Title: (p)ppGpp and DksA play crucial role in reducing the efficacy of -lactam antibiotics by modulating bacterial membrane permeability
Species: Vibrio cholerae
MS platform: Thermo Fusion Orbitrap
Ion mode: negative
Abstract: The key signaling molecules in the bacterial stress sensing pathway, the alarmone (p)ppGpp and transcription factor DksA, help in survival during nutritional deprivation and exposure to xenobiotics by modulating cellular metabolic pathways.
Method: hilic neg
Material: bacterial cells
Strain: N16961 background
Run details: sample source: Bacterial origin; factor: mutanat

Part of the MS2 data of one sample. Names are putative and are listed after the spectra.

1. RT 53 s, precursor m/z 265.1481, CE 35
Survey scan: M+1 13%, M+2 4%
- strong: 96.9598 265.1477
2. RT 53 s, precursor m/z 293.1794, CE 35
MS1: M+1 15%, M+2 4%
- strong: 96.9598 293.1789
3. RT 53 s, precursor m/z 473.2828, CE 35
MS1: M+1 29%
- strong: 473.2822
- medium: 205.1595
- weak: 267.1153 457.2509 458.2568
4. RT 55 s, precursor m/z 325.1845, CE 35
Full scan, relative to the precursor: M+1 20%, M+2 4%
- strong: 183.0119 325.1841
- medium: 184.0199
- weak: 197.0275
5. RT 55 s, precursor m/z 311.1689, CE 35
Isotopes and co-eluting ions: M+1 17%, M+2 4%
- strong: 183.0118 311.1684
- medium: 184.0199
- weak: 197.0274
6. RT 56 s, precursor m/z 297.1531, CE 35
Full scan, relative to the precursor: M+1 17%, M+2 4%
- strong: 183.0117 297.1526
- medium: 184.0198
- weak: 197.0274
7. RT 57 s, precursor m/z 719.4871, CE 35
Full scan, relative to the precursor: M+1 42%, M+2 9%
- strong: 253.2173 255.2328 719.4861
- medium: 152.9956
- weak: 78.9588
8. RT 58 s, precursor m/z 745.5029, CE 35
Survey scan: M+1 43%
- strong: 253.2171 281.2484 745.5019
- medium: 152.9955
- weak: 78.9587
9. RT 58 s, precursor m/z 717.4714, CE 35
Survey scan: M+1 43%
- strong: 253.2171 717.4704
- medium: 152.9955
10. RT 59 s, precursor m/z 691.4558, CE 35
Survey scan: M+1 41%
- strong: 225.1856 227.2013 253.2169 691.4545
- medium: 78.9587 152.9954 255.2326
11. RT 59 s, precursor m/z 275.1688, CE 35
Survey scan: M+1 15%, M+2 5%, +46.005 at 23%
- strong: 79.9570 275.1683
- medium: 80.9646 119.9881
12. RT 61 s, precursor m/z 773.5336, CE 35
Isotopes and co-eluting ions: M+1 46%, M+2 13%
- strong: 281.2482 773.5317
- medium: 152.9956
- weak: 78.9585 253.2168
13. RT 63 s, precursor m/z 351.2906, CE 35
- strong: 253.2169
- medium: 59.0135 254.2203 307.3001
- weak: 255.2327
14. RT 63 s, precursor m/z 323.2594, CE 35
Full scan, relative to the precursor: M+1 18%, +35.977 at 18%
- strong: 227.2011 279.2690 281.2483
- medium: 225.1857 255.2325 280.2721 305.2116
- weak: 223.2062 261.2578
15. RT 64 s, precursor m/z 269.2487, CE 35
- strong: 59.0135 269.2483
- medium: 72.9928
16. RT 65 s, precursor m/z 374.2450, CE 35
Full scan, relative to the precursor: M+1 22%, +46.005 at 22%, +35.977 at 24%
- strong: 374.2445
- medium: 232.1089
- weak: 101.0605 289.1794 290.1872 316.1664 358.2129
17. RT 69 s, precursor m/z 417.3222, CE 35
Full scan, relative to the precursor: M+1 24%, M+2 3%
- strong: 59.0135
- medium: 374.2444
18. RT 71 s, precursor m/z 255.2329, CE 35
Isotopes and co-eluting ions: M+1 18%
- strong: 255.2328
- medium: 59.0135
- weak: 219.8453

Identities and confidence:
1 (265.1481): Dodecyl sulfate, CCCCCCCCCCCCOS(=O)(=O)O or a close isomer (C12H26O4S, [M-H]-). Class: Organic sulfuric acids and derivatives.
Assigned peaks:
- 96.9598: HO4S- (C12H24 lost)
- 265.1477: C12H25O4S- (precursor)
Ranked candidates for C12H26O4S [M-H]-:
- 91% Dodecyl sulfate, CCCCCCCCCCCCOS(=O)(=O)O
- 9% other
2 (293.1794): Likely formula C14H30O4S ([M-H]-, ion C14H29O4S-). (p = 0.98).
Assigned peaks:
- 96.9598: HO4S- (C14H28 lost)
- 293.1789: C14H29O4S- (precursor)
Ranked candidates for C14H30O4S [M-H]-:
- 30% Myristyl sulfate, CCCCCCCCCCCCCCOS(=O)(=O)O
- 14% sodium-tetradecyl-sulfate, CCCCC(CC)CCC(CC(C)C)OS(=O)(=O)O
- 56% other
3 (473.2828): Composition C28H42O4P-; not identified further. (p = 0.99).
Assigned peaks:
- 205.1595: C14H21O-
- 267.1153: C14H20O3P-
- 457.2509: C27H38O4P- (CH4 lost)
- 473.2822: C28H42O4P- (precursor)
4 (325.1845): Composition C18H29O3S-; not identified further. (p = 1.00).
Assigned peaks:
- 183.0119: C8H7O3S- (C10H22 lost)
- 184.0199: C8H8O3S-•
- 197.0275: C9H9O3S- (C9H20 lost)
- 325.1841: C18H29O3S- (precursor)
5 (311.1689): Likely formula C17H28O3S ([M-H]-, ion C17H27O3S-). (p = 0.99).
Assigned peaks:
- 183.0118: C8H7O3S- (C9H20 lost)
- 184.0199: C8H8O3S-•
- 197.0274: C9H9O3S- (C8H18 lost)
- 311.1684: C17H27O3S- (precursor)
Ranked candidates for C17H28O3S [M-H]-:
- 13% 4-undecan-3-ylbenzenesulfonic acid, CCCCCCCCC(CC)c1ccc(S(=O)(=O)O)cc1
- 11% 4-undecan-6-ylbenzenesulfonic acid, CCCCCC(CCCCC)c1ccc(S(=O)(=O)O)cc1
- 7% C11-LAS, CCCCCCC(CCCC)c1ccc(S(=O)(=O)O)cc1
- 7% 4-undecan-2-ylbenzenesulfonic acid, CCCCCCCCCC(C)c1ccc(S(=O)(=O)O)cc1
- 62% other
6 (297.1531): Likely formula C16H26O3S ([M-H]-, ion C16H25O3S-).
Assigned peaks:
- 183.0117: C8H7O3S- (C8H18 lost)
- 184.0198: C8H8O3S-•
- 197.0274: C9H9O3S- (C7H16 lost)
- 297.1526: C16H25O3S- (precursor)
Ranked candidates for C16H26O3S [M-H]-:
- 14% 4-decan-3-ylbenzenesulfonic acid, CCCCCCCC(CC)c1ccc(S(=O)(=O)O)cc1
- 7% 4-decan-2-ylbenzenesulfonic acid, CCCCCCCCC(C)c1ccc(S(=O)(=O)O)cc1
- 5% 4-decylbenzenesulfonic acid, CCCCCCCCCCc1ccc(S(=O)(=O)O)cc1
- 4% 4-decan-5-ylbenzenesulfonic acid, CCCCCC(CCCC)c1ccc(S(=O)(=O)O)cc1
- 4% C10-LAS, CCCCCCC(CCC)c1ccc(S(=O)(=O)O)cc1
- 66% other
7 (719.4871): Lipid: PG 16:0_16:1 (C38H73O10P, [M-H]-).
Assigned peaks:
- 78.9588: O3P-
- 152.9956: C3H6O5P-
- 253.2173: C16H29O2-
- 255.2328: C16H31O2-
- 719.4861: C38H72O10P- (precursor)
8 (745.5029): Level 3: PG 16:1_18:1 | C40H75O10P | [M-H]-. Double-bond positions are not determined.
Assigned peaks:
- 78.9587: O3P-
- 152.9955: C3H6O5P-
- 253.2171: C16H29O2-
- 281.2484: C18H33O2-
- 745.5019: C40H74O10P- (precursor)
9 (717.4714): [M-H]- of PG 16:1_16:1, C38H71O10P (rule-based lipid annotation). Chain lengths come from the fragments; sn-positions and double-bond positions are open.
Assigned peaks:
- 152.9955: C3H6O5P-
- 253.2171: C16H29O2-
- 717.4704: C38H70O10P- (precursor)
10 (691.4558): [M-H]- of PG 14:0_16:1, C36H69O10P (rule-based lipid annotation). Chain lengths come from the fragments; sn-positions and double-bond positions are open.
Assigned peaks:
- 78.9587: O3P-
- 152.9954: C3H6O5P-
- 225.1856: C14H25O2-
- 227.2013: C14H27O2-
- 253.2169: C16H29O2-
- 255.2326: C16H31O2-
- 691.4545: C36H68O10P- (precursor)
11 (275.1688): Likely formula C14H28O3S ([M-H]-, ion C14H27O3S-). (p = 1.00).
Assigned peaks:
- 80.9646: HO3S- (C14H26 lost)
- 275.1683: C14H27O3S- (precursor)
Ranked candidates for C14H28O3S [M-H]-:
- 44% tetradec-1-ene-1-sulfonic acid, CCCCCCCCCCCCC=CS(=O)(=O)O
- 56% other
12 (773.5336): PG 18:1_18:1, C42H79O10P, [M-H]-; phosphatidylglycerol (or its isomer BMP) by its class-specific fragments. Chain lengths come from the fragments; sn-positions and double-bond positions are open.
Assigned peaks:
- 78.9585: O3P-
- 152.9956: C3H6O5P-
- 253.2168: C16H29O2-
- 281.2482: C18H33O2-
- 773.5317: C42H78O10P- (precursor)
13 (351.2906): Likely formula C22H40O3 ([M-H]-, ion C22H39O3-). (p = 0.98).
Assigned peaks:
- 59.0135: C2H3O2-
- 253.2169: C16H29O2- (C6H10O lost)
- 255.2327: C16H31O2- (C6H8O lost)
- 307.3001: C21H39O- (CO2 lost)
14 (323.2594): Likely formula C20H36O3 ([M-H]-, ion C20H35O3-). (p = 0.96).
Assigned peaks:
- 223.2062: C15H27O- (C5H8O2 lost)
- 225.1857: C14H25O2- (C6H10O lost)
- 227.2011: C14H27O2- (C6H8O lost)
- 255.2325: C16H31O2- (C4H4O lost)
- 261.2578: C19H33- (CH2O3 lost)
- 279.2690: C19H35O- (CO2 lost)
- 281.2483: C18H33O2- (C2H2O lost)
15 (269.2487): Composition C17H33O2-; not identified further. (p = 0.93).
Assigned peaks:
- 59.0135: C2H3O2-
- 269.2483: C17H33O2- (precursor)
16 (374.2450): Composition C21H32N3O3-; not identified further.
Assigned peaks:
- 101.0605: C5H9O2-
- 232.1089: C12H14N3O2- (C9H18O lost)
- 289.1794: C18H25O3- (C3H7N3 lost)
- 290.1872: C16H24N3O2- (C5H8O lost)
- 316.1664: C17H22N3O3- (C4H10 lost)
- 358.2129: C20H28N3O3- (CH4 lost)
- 374.2445: C21H32N3O3- (precursor)
17 (417.3222): Composition C23H45O6-; not identified further.
Assigned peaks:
- 59.0135: C2H3O2-
18 (255.2329): Composition C16H31O2-; not identified further. Possibly formed in the source. (p = 1.00).
Assigned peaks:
- 59.0135: C2H3O2- (C14H28 lost)
- 255.2328: C16H31O2- (precursor)
